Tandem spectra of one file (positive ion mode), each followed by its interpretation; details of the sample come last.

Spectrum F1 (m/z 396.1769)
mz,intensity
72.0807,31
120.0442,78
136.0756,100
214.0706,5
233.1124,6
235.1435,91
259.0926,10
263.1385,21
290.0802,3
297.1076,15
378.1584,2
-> C18H26N3O7+; most likely C18H25N3O7 as [M+H]+. No structure assigned. Estimated probability 0.95. RT = 7.4 min.
Peak assignments: m/z 72.0807 C4H10N+; m/z 120.0442 C7H6NO+; m/z 136.0756 C8H10NO+; m/z 214.0706 C9H12NO5+; m/z 233.1124 C9H17N2O5+; m/z 235.1435 C13H19N2O2+; m/z 259.0926 C10H15N2O6+; m/z 263.1385 C14H19N2O3+; m/z 297.1076 C13H17N2O6+ (C5H9NO lost)
Structure candidates for C18H25N3O7 [M+H]+, most likely first: Tyr-Val-Asp, CC(C)C(NC(=O)C(N)Cc1ccc(O)cc1)C(=O)NC(CC(=O)O)C(=O)O (0.44); something else (0.56)

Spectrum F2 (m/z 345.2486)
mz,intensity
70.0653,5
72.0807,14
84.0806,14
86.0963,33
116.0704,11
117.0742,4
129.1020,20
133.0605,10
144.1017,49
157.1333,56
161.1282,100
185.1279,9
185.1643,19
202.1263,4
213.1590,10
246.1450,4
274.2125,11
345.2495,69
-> C16H33N4O4+; most likely C16H32N4O4 as [M+H]+. No structure assigned. Class: Polypeptides. Estimated probability 0.95. RT = 7.4 min.
Peak assignments: m/z 70.0653 C4H8N+; m/z 72.0807 C4H10N+; m/z 84.0806 C5H10N+; m/z 86.0963 C5H12N+; m/z 116.0704 C5H10NO2+; m/z 129.1020 C6H13N2O+; m/z 133.0605 C4H9N2O3+; m/z 144.1017 C7H14NO2+; m/z 157.1333 C8H17N2O+; m/z 161.1282 C7H17N2O2+; m/z 185.1279 C9H17N2O2+; m/z 185.1643 C10H21N2O+; m/z 213.1590 C11H21N2O2+; m/z 246.1450 C10H20N3O4+ (C6H13N lost); m/z 274.2125 C13H28N3O3+ (C3H5NO lost); m/z 345.2495 C16H33N4O4+ precursor

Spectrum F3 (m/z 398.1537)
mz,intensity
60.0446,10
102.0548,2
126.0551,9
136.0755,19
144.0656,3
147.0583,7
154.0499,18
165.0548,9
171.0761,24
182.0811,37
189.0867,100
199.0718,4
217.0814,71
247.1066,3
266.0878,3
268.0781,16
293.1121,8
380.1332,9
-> C17H24N3O8+; most likely C17H23N3O8 as [M+H]+. No structure assigned. Estimated probability 0.96. RT = 7.4 min.
Peak assignments: m/z 60.0446 C2H6NO+; m/z 126.0551 C6H8NO2+; m/z 136.0755 C8H10NO+; m/z 154.0499 C7H8NO3+; m/z 165.0548 C9H9O3+; m/z 171.0761 C7H11N2O3+; m/z 182.0811 C9H12NO3+; m/z 189.0867 C7H13N2O4+; m/z 217.0814 C8H13N2O5+; m/z 268.0781 C7H14N3O8+; m/z 293.1121 C14H17N2O5+
Structure candidates for C17H23N3O8 [M+H]+, most likely first: Ser-Glu-Tyr, NC(CO)C(=O)NC(CCC(=O)O)C(=O)NC(Cc1ccc(O)cc1)C(=O)O (0.49); something else (0.51)

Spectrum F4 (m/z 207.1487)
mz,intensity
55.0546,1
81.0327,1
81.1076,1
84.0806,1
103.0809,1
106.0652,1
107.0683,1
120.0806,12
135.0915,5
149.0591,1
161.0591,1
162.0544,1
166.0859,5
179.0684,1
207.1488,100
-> C12H19N2O+; most likely C12H18N2O as [M+H]+. No structure assigned. Estimated probability 0.94. RT = 7.5 min.
Peak assignments: m/z 55.0546 C4H7+; m/z 81.0327 C5H5O+; m/z 84.0806 C5H10N+; m/z 106.0652 C7H8N+; m/z 120.0806 C8H10N+ (C4H9NO lost); m/z 135.0915 C8H11N2+ (C4H8O lost); m/z 207.1488 C12H19N2O+ precursor

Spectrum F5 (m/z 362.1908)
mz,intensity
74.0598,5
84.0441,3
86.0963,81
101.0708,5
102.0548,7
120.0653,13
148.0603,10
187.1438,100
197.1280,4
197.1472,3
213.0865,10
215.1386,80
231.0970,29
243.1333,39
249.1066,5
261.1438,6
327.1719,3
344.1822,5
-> C15H28N3O7+; most likely C15H27N3O7 as [M+H]+. No structure assigned. Class: Polypeptides. Estimated probability 0.97. RT = 7.5 min.
Peak assignments: m/z 74.0598 C3H8NO+; m/z 86.0963 C5H12N+; m/z 101.0708 C4H9N2O+; m/z 102.0548 C4H8NO2+; m/z 120.0653 C4H10NO3+; m/z 148.0603 C5H10NO4+; m/z 187.1438 C9H19N2O2+; m/z 213.0865 C9H13N2O4+; m/z 215.1386 C10H19N2O3+; m/z 231.0970 C9H15N2O5+; m/z 243.1333 C11H19N2O4+; m/z 261.1438 C11H21N2O5+; m/z 344.1822 C15H26N3O6+ (H2O lost)
Structure candidates for C15H27N3O7 [M+H]+, most likely first: Leu-Thr-Glu, CC(C)CC(N)C(=O)NC(C(=O)NC(CCC(=O)O)C(=O)O)C(C)O (0.12); Ile-Thr-Glu, CCC(C)C(N)C(=O)NC(C(=O)NC(CCC(=O)O)C(=O)O)C(C)O (0.09); something else (0.79)

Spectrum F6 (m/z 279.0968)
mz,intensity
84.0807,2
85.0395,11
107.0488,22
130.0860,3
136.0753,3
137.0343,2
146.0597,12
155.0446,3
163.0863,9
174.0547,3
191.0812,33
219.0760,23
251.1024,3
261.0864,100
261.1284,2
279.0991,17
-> C13H15N2O5+; most likely C13H14N2O5 as [M+H]+. No structure assigned. Class: Carboxylic acids and derivatives. Estimated probability 0.99. RT = 7.5 min.
Peak assignments: m/z 85.0395 C3H5N2O+; m/z 107.0488 C7H7O+; m/z 146.0597 C9H8NO+; m/z 163.0863 C9H11N2O+; m/z 191.0812 C10H11N2O2+ (C3H4O3 lost); m/z 219.0760 C11H11N2O3+ (C2H4O2 lost); m/z 261.0864 C13H13N2O4+ (H2O lost); m/z 279.0991 C13H15N2O5+ precursor
Structure candidates for C13H14N2O5 [M+H]+, most likely first: O=C(O)CC1NC(=O)C(Cc2ccc(O)cc2)NC1=O (in silico) (0.19); something else (0.81)

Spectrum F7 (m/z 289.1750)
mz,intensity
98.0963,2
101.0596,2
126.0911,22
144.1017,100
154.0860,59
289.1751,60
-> Tentative composition C13H25N2O5+. Estimated probability 0.51. RT = 7.5 min.
Peak assignments: m/z 126.0911 C7H12NO+; m/z 144.1017 C7H14NO2+; m/z 154.0860 C8H12NO2+; m/z 289.1751 C13H25N2O5+ precursor

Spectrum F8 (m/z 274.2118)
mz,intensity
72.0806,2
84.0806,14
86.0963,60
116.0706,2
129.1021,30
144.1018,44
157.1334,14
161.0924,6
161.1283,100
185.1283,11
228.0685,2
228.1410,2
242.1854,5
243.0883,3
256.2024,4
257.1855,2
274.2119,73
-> Level 3: related to the [M+H]+ ion of isoleucyl-lysine, CCC(C)C(N)C(=O)NC(CCCCN)C(=O)O, with +CH2 (+14.0157 Da). Formula C13H27N3O3, [M+H]+. Treat the relationship as a lead only. RT = 7.5 min.
Peak assignments: m/z 72.0806 C4H10N+; m/z 84.0806 C5H10N+; m/z 86.0963 C5H12N+; m/z 116.0706 C5H10NO2+; m/z 129.1021 C6H13N2O+; m/z 144.1018 C7H14NO2+; m/z 157.1334 C8H17N2O+; m/z 161.1283 C7H17N2O2+; m/z 242.1854 C12H24N3O2+ (CH4O lost); m/z 256.2024 C13H26N3O2+ (H2O lost); m/z 257.1855 C13H25N2O3+ (NH3 lost); m/z 274.2119 C13H28N3O3+ precursor

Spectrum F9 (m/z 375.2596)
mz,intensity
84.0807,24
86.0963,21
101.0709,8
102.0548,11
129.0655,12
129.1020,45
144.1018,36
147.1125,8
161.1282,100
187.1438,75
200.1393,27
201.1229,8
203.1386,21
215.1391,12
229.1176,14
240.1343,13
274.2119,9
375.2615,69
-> C17H35N4O5+; most likely C17H34N4O5 as [M+H]+. No structure assigned. Class: Polypeptides. Estimated probability 0.95. RT = 7.5 min.
Peak assignments: m/z 84.0807 C5H10N+; m/z 86.0963 C5H12N+; m/z 101.0709 C4H9N2O+; m/z 102.0548 C4H8NO2+; m/z 129.0655 C5H9N2O2+; m/z 129.1020 C6H13N2O+; m/z 144.1018 C7H14NO2+; m/z 147.1125 C6H15N2O2+; m/z 161.1282 C7H17N2O2+; m/z 187.1438 C9H19N2O2+; m/z 200.1393 C9H18N3O2+; m/z 201.1229 C9H17N2O3+; m/z 203.1386 C9H19N2O3+; m/z 215.1391 C10H19N2O3+; m/z 229.1176 C10H17N2O4+; m/z 240.1343 C13H20O4+•; m/z 274.2119 C13H28N3O3+; m/z 375.2615 C17H35N4O5+ precursor

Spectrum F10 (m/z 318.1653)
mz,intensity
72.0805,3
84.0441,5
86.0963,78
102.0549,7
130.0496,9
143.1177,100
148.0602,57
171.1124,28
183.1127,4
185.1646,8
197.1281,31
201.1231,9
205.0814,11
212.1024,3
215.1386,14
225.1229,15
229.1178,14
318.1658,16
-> C13H24N3O6+; most likely C13H23N3O6 as [M+H]+. No structure assigned. Estimated probability 0.95. RT = 7.5 min.
Peak assignments: m/z 84.0441 C4H6NO+; m/z 86.0963 C5H12N+; m/z 102.0549 C4H8NO2+; m/z 130.0496 C5H8NO3+; m/z 143.1177 C7H15N2O+; m/z 148.0602 C5H10NO4+; m/z 171.1124 C8H15N2O2+; m/z 183.1127 C9H15N2O2+; m/z 185.1646 C10H21N2O+; m/z 197.1281 C10H17N2O2+; m/z 201.1231 C9H17N2O3+; m/z 205.0814 C7H13N2O5+; m/z 215.1386 C10H19N2O3+; m/z 225.1229 C11H17N2O3+ (C2H7NO3 lost); m/z 229.1178 C10H17N2O4+ (C3H7NO2 lost); m/z 318.1658 C13H24N3O6+ precursor

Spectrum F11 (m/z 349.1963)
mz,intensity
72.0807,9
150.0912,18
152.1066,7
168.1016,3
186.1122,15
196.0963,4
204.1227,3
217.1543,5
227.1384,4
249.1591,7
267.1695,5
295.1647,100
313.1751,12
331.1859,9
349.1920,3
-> C15H29N2O7+; most likely C15H28N2O7 as [M+H]+. No structure assigned. Class: Carboxylic acids and derivatives. Estimated probability 0.90. RT = 7.5 min.
Peak assignments: m/z 72.0807 C4H10N+; m/z 150.0912 C9H12NO+; m/z 152.1066 C9H14NO+; m/z 186.1122 C9H16NO3+; m/z 217.1543 C10H21N2O3+; m/z 249.1591 C14H21N2O2+; m/z 267.1695 C14H23N2O3+ (CH6O4 lost); m/z 295.1647 C15H23N2O4+ (3 H2O lost); m/z 313.1751 C15H25N2O5+ (2 H2O lost); m/z 331.1859 C15H27N2O6+ (H2O lost)

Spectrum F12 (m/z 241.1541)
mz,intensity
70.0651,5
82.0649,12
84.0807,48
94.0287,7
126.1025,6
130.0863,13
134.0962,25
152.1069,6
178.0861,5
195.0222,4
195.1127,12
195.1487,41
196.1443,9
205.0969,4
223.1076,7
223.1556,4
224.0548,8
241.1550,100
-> Ion formula C12H21N2O3+; adduct and structure open. Class: Carboxylic acids and derivatives. Estimated probability 0.99. RT = 7.6 min.
Peak assignments: m/z 70.0651 C4H8N+; m/z 82.0649 C5H8N+; m/z 84.0807 C5H10N+; m/z 94.0287 C5H4NO+; m/z 130.0863 C6H12NO2+; m/z 134.0962 C9H12N+; m/z 152.1069 C9H14NO+ (C3H7NO2 lost); m/z 178.0861 C10H12NO2+ (C2H9NO lost); m/z 195.1127 C10H15N2O2+ (C2H6O lost); m/z 195.1487 C11H19N2O+ (CH2O2 lost); m/z 241.1550 C12H21N2O3+ precursor

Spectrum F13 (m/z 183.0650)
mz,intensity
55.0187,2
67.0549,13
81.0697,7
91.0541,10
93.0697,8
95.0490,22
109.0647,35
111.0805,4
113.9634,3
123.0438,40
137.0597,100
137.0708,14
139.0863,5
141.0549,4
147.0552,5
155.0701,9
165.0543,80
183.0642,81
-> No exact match. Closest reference: 3,4-dihydroxyphenylglycol, OCC(O)c1ccc(O)c(O)c1 ([M+H-H2O]+ 153.0546), shifted by +30.0106 (+CH2O). Ion formula C9H11O4+. The formula is firmer than the structure. RT = 7.6 min.
Peak assignments: m/z 81.0697 C6H9+; m/z 93.0697 C7H9+ (C2H2O4 lost); m/z 95.0490 C6H7O+ (C3H4O3 lost); m/z 109.0647 C7H9O+ (C2H2O3 lost); m/z 111.0805 C7H11O+ (C2O3 lost); m/z 123.0438 C7H7O2+ (C2H4O2 lost); m/z 137.0597 C8H9O2+ (CH2O2 lost); m/z 141.0549 C7H9O3+ (C2H2O lost); m/z 155.0701 C8H11O3+ (CO lost); m/z 165.0543 C9H9O3+ (H2O lost); m/z 183.0642 C9H11O4+ precursor

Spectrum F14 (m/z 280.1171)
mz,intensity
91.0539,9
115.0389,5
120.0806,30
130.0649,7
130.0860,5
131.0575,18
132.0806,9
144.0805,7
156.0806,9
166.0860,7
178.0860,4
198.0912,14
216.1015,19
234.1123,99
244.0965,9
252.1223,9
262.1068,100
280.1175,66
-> Ion formula C14H18NO5+; adduct and structure open. Class: Carboxylic acids and derivatives. Estimated probability 0.99. RT = 7.6 min.
Peak assignments: m/z 91.0539 C7H7+; m/z 115.0389 C5H7O3+; m/z 120.0806 C8H10N+; m/z 130.0649 C9H8N+; m/z 130.0860 C6H12NO2+; m/z 132.0806 C9H10N+; m/z 144.0805 C10H10N+; m/z 156.0806 C11H10N+; m/z 166.0860 C9H12NO2+; m/z 178.0860 C10H12NO2+; m/z 198.0912 C13H12NO+ (CH6O4 lost); m/z 216.1015 C13H14NO2+ (CH2O2 + H2O lost); m/z 234.1123 C13H16NO3+ (CH2O2 lost); m/z 244.0965 C14H14NO3+ (2 H2O lost); m/z 252.1223 C13H18NO4+ (CO lost); m/z 262.1068 C14H16NO4+ (H2O lost); m/z 280.1175 C14H18NO5+ precursor
Structure candidates for C14H19NO6 [M+H-H2O]+, most likely first: O=C(O)C(Cc1ccccc1)NCC(=O)C(O)C(O)CO (0.27); O=C(O)C(Cc1ccccc1)NCC1(O)OCC(O)C1O (0.11); something else (0.62)

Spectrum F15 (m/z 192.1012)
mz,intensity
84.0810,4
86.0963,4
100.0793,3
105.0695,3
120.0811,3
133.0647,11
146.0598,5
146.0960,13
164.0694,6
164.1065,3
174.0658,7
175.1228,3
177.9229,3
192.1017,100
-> Ion formula C11H14NO2+; adduct and structure open. Estimated probability 0.95. RT = 7.6 min.
Peak assignments: m/z 84.0810 C5H10N+; m/z 105.0695 C8H9+ (C3H5NO2 lost); m/z 120.0811 C8H10N+ (C3H4O2 lost); m/z 133.0647 C9H9O+ (C2H5NO lost); m/z 146.0598 C9H8NO+ (C2H6O lost); m/z 146.0960 C10H12N+ (CH2O2 lost); m/z 164.0694 C9H10NO2+ (C2H4 lost); m/z 164.1065 C10H14NO+ (CO lost); m/z 192.1017 C11H14NO2+ precursor

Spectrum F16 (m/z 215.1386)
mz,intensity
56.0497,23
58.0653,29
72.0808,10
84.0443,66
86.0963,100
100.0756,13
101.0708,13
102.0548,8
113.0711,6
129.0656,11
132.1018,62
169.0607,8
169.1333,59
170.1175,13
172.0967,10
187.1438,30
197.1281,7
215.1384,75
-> Ion formula C10H19N2O3+; adduct and structure open. Class: Carboxylic acids and derivatives. May be an in-source fragment. Estimated probability 1.00. RT = 7.6 min.
Peak assignments: m/z 56.0497 C3H6N+; m/z 58.0653 C3H8N+; m/z 72.0808 C4H10N+; m/z 84.0443 C4H6NO+; m/z 86.0963 C5H12N+; m/z 100.0756 C5H10NO+; m/z 101.0708 C4H9N2O+; m/z 102.0548 C4H8NO2+; m/z 113.0711 C5H9N2O+; m/z 129.0656 C5H9N2O2+ (C5H10O lost); m/z 132.1018 C6H14NO2+ (C4H5NO lost); m/z 169.1333 C9H17N2O+ (CH2O2 lost); m/z 170.1175 C9H16NO2+ (CH3NO lost); m/z 172.0967 C8H14NO3+ (C2H5N lost); m/z 187.1438 C9H19N2O2+ (CO lost); m/z 197.1281 C10H17N2O2+ (H2O lost); m/z 215.1384 C10H19N2O3+ precursor

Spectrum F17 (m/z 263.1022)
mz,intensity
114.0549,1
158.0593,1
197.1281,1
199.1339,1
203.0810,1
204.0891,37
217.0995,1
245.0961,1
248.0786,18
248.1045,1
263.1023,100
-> C13H15N2O4+; most likely C13H14N2O4 as [M+H]+. No structure assigned. Estimated probability 0.83. RT = 7.6 min.
Peak assignments: m/z 204.0891 C11H12N2O2+•; m/z 248.0786 C12H12N2O4+•; m/z 263.1023 C13H15N2O4+ precursor

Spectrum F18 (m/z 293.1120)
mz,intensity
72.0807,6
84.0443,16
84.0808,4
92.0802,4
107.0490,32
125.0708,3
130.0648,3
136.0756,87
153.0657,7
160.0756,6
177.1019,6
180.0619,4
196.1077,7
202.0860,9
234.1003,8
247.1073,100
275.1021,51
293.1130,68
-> C14H17N2O5+; most likely C14H16N2O5 as [M+H]+. No structure assigned. Class: Carboxylic acids and derivatives. Estimated probability 0.94. RT = 7.6 min.
Peak assignments: m/z 72.0807 C4H10N+; m/z 84.0443 C4H6NO+; m/z 107.0490 C7H7O+; m/z 136.0756 C8H10NO+; m/z 153.0657 C7H9N2O2+; m/z 160.0756 C10H10NO+; m/z 177.1019 C10H13N2O+; m/z 202.0860 C12H12NO2+ (C2H5NO3 lost); m/z 247.1073 C13H15N2O3+ (CH2O2 lost); m/z 275.1021 C14H15N2O4+ (H2O lost); m/z 293.1130 C14H17N2O5+ precursor
Structure candidates, most likely first: O=C(O)CCC1NC(=O)C(Cc2ccc(O)cc2)NC1=O as [M+H]+ (in silico) (0.16); alpha-Glutamyl-Tyrosine, NC(CCC(=O)O)C(=O)NC(Cc1ccc(O)cc1)C(=O)O as [M+H-H2O]+ (0.05); something else (0.79)

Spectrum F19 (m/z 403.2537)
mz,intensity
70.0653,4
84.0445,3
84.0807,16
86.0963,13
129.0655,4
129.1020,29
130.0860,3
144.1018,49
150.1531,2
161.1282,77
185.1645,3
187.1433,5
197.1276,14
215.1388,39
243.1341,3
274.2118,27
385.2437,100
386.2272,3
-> C18H35N4O6+; most likely C18H34N4O6 as [M+H]+. No structure assigned. Class: Polypeptides. Estimated probability 0.99. RT = 7.6 min.
Peak assignments: m/z 84.0807 C5H10N+; m/z 86.0963 C5H12N+; m/z 129.1020 C6H13N2O+; m/z 144.1018 C7H14NO2+; m/z 161.1282 C7H17N2O2+; m/z 187.1433 C9H19N2O2+; m/z 197.1276 C10H17N2O2+; m/z 215.1388 C10H19N2O3+; m/z 274.2118 C13H28N3O3+; m/z 385.2437 C18H33N4O5+ (H2O lost)
Structure candidates for C18H34N4O6 [M+H]+, most likely first: CCC(C)C(NC(=O)C(N)CCC(=O)O)C(=O)NC(CCCCN)C(=O)OC (in silico) (0.16); COC(=O)C(CCCCN)NC(=O)C(CC(C)C)NC(=O)C(N)CCC(=O)O (in silico) (0.03); something else (0.81)

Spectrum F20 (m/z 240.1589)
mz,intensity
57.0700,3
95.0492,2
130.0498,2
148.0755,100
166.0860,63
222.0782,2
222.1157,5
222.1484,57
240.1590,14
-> Putatively Salbutamol (C13H21NO3, [M+H]+): CC(C)(C)NCC(O)c1ccc(O)c(CO)c1 Isomers are not excluded. Belongs to Benzene and substituted derivatives. RT = 7.6 min.
Peak assignments: m/z 57.0700 C4H9+ from *C(C)(C)C; m/z 166.0860 C9H12NO2+ (C4H10O lost); m/z 222.1484 C13H20NO2+ (H2O lost); m/z 240.1590 C13H22NO3+ precursor

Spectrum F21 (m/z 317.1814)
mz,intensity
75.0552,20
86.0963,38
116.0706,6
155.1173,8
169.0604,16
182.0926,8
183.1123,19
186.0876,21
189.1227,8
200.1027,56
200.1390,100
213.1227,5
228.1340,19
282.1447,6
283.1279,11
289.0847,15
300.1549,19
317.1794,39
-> C13H25N4O5+; most likely C13H24N4O5 as [M+H]+. No structure assigned. Estimated probability 0.98. RT = 7.6 min.
Peak assignments: m/z 75.0552 C2H7N2O+; m/z 86.0963 C5H12N+; m/z 116.0706 C5H10NO2+; m/z 155.1173 C8H15N2O+; m/z 169.0604 C7H9N2O3+; m/z 182.0926 C8H12N3O2+; m/z 183.1123 C9H15N2O2+; m/z 186.0876 C7H12N3O3+; m/z 189.1227 C8H17N2O3+; m/z 200.1027 C8H14N3O3+; m/z 200.1390 C9H18N3O2+; m/z 213.1227 C10H17N2O3+; m/z 228.1340 C10H18N3O3+ (C3H7NO2 lost); m/z 282.1447 C13H20N3O4+ (H2O + NH3 lost); m/z 300.1549 C13H22N3O5+ (NH3 lost); m/z 317.1794 C13H25N4O5+ precursor

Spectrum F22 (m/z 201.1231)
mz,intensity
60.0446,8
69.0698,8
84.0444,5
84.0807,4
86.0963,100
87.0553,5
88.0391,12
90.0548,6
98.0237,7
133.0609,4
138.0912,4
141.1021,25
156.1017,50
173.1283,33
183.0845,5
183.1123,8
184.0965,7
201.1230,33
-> Ion formula C9H17N2O3+; adduct and structure open. May be an in-source fragment. Estimated probability 0.98. RT = 7.6 min.
Peak assignments: m/z 60.0446 C2H6NO+; m/z 69.0698 C5H9+; m/z 84.0444 C4H6NO+; m/z 84.0807 C5H10N+; m/z 86.0963 C5H12N+; m/z 87.0553 C3H7N2O+; m/z 88.0391 C3H6NO2+; m/z 90.0548 C3H8NO2+; m/z 98.0237 C4H4NO2+; m/z 133.0609 C4H9N2O3+ (C5H8 lost); m/z 141.1021 C7H13N2O+ (C2H4O2 lost); m/z 156.1017 C8H14NO2+ (CH3NO lost); m/z 173.1283 C8H17N2O2+ (CO lost); m/z 183.1123 C9H15N2O2+ (H2O lost); m/z 184.0965 C9H14NO3+ (NH3 lost); m/z 201.1230 C9H17N2O3+ precursor

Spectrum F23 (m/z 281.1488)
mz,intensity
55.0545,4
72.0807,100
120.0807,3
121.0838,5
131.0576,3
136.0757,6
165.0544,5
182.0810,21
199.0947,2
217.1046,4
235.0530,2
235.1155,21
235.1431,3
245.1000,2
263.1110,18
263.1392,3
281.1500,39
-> Level 3: C14H20N2O4 | [M+H]+ | Val-Tyr or isomer | CC(C)C(N)C(=O)NC(Cc1ccc(O)cc1)C(=O)O. Class: Organic acids and derivatives / Carboxylic acids and derivatives. RT = 7.6 min.
Peak assignments: m/z 55.0545 C4H7+; m/z 72.0807 C4H10N+; m/z 136.0757 C8H10NO+; m/z 165.0544 C9H9O3+; m/z 182.0810 C9H12NO3+ (C5H9NO lost); m/z 235.1431 C13H19N2O2+ (CH2O2 lost); m/z 281.1500 C14H21N2O4+ precursor

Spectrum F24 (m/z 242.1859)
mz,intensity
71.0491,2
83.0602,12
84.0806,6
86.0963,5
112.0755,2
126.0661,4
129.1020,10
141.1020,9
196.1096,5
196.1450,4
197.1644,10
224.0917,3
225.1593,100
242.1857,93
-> C12H24N3O2+; most likely C12H23N3O2 as [M+H]+. No structure assigned. Estimated probability 0.71. RT = 7.6 min.
Peak assignments: m/z 83.0602 C4H7N2+; m/z 84.0806 C5H10N+; m/z 86.0963 C5H12N+; m/z 126.0661 C5H8N3O+; m/z 129.1020 C6H13N2O+; m/z 141.1020 C7H13N2O+; m/z 196.1450 C10H18N3O+ (C2H6O lost); m/z 197.1644 C11H21N2O+ (CH3NO lost); m/z 225.1593 C12H21N2O2+ (NH3 lost); m/z 242.1857 C12H24N3O2+ precursor
Structure candidates for C12H23N3O2 [M+H]+, most likely first: 3-(4-aminobutyl)-6-(2-methylpropyl)piperazine-2,5-dione, CC(C)CC1NC(=O)C(CCCCN)NC1=O (0.40); 3-(4-aminobutyl)-6-[(2S)-butan-2-yl]piperazine-2,5-dione, CCC(C)C1NC(=O)C(CCCCN)NC1=O (in silico) (0.10); something else (0.50)

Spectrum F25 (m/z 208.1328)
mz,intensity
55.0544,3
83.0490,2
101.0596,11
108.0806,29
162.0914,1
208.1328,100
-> Ion formula C12H18NO2+; adduct and structure open. Estimated probability 1.00. RT = 7.7 min.
Peak assignments: m/z 55.0544 C4H7+; m/z 83.0490 C5H7O+; m/z 101.0596 C5H9O2+; m/z 108.0806 C7H10N+; m/z 208.1328 C12H18NO2+ precursor

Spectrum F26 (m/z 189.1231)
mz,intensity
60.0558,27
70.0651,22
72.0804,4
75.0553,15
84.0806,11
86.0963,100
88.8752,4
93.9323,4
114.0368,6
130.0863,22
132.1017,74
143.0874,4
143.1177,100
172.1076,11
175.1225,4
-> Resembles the [M+H]+ spectrum of Gly-Val (CC(C)C(N=C(O)CN)C(=O)O, m/z 175.1077); the precursor differs by +CH2. That gives C8H16N2O3 ([M+H]+). Reads as one more CH2 (methylated form or homolog). Treat the relationship as a lead only. RT = 7.7 min.
Peak assignments: m/z 70.0651 C4H8N+; m/z 72.0804 C4H10N+; m/z 84.0806 C5H10N+; m/z 86.0963 C5H12N+; m/z 130.0863 C6H12NO2+ (C2H5NO lost); m/z 132.1017 C6H14NO2+ (C2H3NO lost); m/z 143.1177 C7H15N2O+ (CH2O2 lost)

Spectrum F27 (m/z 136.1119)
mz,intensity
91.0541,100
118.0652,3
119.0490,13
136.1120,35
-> Ion formula C9H14N+; adduct and structure open. Estimated probability 1.00. RT = 7.7 min.
Peak assignments: m/z 91.0541 C7H7+ (C2H7N lost); m/z 136.1120 C9H14N+ precursor

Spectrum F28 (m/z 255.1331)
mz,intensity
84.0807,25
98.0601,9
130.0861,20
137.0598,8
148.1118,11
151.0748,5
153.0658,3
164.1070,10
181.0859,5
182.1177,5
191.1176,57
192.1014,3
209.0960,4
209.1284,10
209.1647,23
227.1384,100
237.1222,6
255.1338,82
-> Ion formula C12H19N2O4+; adduct and structure open. Class: Carboxylic acids and derivatives. Estimated probability 0.99. RT = 7.7 min.
Peak assignments: m/z 84.0807 C5H10N+; m/z 98.0601 C5H8NO+; m/z 130.0861 C6H12NO2+; m/z 137.0598 C8H9O2+; m/z 148.1118 C10H14N+; m/z 151.0748 C9H11O2+; m/z 164.1070 C10H14NO+ (C2H5NO3 lost); m/z 181.0859 C10H13O3+ (C2H6N2O lost); m/z 182.1177 C10H16NO2+ (C2H3NO2 lost); m/z 191.1176 C11H15N2O+ (CH2O2 + H2O lost); m/z 209.1284 C11H17N2O2+ (CH2O2 lost); m/z 227.1384 C11H19N2O3+ (CO lost); m/z 237.1222 C12H17N2O3+ (H2O lost); m/z 255.1338 C12H19N2O4+ precursor

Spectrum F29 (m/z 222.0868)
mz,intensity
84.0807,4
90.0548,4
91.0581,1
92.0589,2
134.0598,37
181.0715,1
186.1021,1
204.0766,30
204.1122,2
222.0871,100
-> Ion formula C10H12N3O3+; adduct and structure open. Estimated probability 0.99. RT = 7.7 min.
Peak assignments: m/z 90.0548 C3H8NO2+; m/z 134.0598 C8H8NO+ (C2H4N2O2 lost); m/z 204.0766 C10H10N3O2+ (H2O lost); m/z 222.0871 C10H12N3O3+ precursor

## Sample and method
Organism or sample type: Homo sapiens
Material: stool
Method: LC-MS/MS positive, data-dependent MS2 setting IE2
Treatment: omnivore diet
Extract: wet
Data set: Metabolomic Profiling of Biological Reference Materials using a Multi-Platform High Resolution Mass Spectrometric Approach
Tags: Metabolomics, Biofluid
MassIVE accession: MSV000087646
